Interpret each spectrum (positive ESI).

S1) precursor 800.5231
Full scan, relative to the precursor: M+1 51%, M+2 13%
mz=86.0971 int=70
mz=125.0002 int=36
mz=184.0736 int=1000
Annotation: Ion C46H75NO8P+, likely [M+H]+ of C46H74NO8P; structure open. Likely class: Glycerophospholipids. RT = 7.3 min.
Fragment ions: m/z 184.0736 C5H15NO4P+; m/z 86.0971 C5H12N+

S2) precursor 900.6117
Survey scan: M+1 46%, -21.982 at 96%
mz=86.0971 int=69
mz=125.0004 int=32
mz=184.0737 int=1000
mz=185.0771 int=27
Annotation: The ion is C50H88NNaO9P+. Likely class: Glycerophospholipids. Another ion of the same compound would help confirm this. RT = 7.3 min.
Fragment ions: m/z 86.0971 C5H12N+

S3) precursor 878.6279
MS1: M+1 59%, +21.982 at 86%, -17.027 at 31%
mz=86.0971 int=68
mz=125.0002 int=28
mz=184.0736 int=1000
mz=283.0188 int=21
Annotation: Lipid PC 42:6;O (C50H88NO9P, [M+H]+); chains and positions are not fixed. RT = 7.3 min.
Fragment ions: m/z 184.0736 C5H15NO4P+; m/z 86.0971 C5H12N+

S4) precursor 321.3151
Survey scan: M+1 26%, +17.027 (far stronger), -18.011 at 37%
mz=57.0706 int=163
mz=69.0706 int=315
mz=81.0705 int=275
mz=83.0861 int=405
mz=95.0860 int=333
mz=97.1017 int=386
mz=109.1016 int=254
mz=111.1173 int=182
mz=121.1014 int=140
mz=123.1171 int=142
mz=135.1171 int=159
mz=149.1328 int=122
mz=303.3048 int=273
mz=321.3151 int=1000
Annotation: The ion is C22H41O+. Likely class: Fatty Acyls. May be an in-source fragment. RT = 7.3 min.
Fragment ions: m/z 321.3151 C22H41O+ (precursor); m/z 149.1328 C11H17+ loss of C11H24O; m/z 135.1171 C10H15+ loss of C12H26O; m/z 123.1171 C9H15+ loss of C13H26O; m/z 121.1014 C9H13+; m/z 111.1173 C8H15+; m/z 109.1016 C8H13+; m/z 97.1017 C7H13+; m/z 95.0860 C7H11+; m/z 83.0861 C6H11+; m/z 81.0705 C6H9+; m/z 69.0706 C5H9+; m/z 57.0706 C4H9+

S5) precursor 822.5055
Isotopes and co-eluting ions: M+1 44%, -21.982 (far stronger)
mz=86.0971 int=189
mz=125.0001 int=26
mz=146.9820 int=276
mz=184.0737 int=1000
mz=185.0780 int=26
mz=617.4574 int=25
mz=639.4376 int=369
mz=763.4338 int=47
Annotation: The ion is C46H74NNaO8P+. Likely class: Glycerophospholipids. RT = 7.1 min.
Fragment ions: m/z 763.4338 C43H65NaO8P+ loss of C3H9N; m/z 146.9820 C2H5NaO4P+; m/z 86.0971 C5H12N+

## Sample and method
Source: Danio rerio
MS platform: Thermo Q Exactive HF-X Orbitrap
Preparation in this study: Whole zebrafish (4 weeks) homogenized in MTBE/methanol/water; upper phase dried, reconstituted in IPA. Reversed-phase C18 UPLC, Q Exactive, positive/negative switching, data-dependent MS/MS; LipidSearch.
This injection: time: 4 weeks; material: muscle; genotype: tango2 mutant; method: reversed phase C18, positive/negative switching, lipidomics; chromatography: Reversed phase; ACQUITY UPLC BEH C18 (100 x 2.1mm,1.7um)
Study: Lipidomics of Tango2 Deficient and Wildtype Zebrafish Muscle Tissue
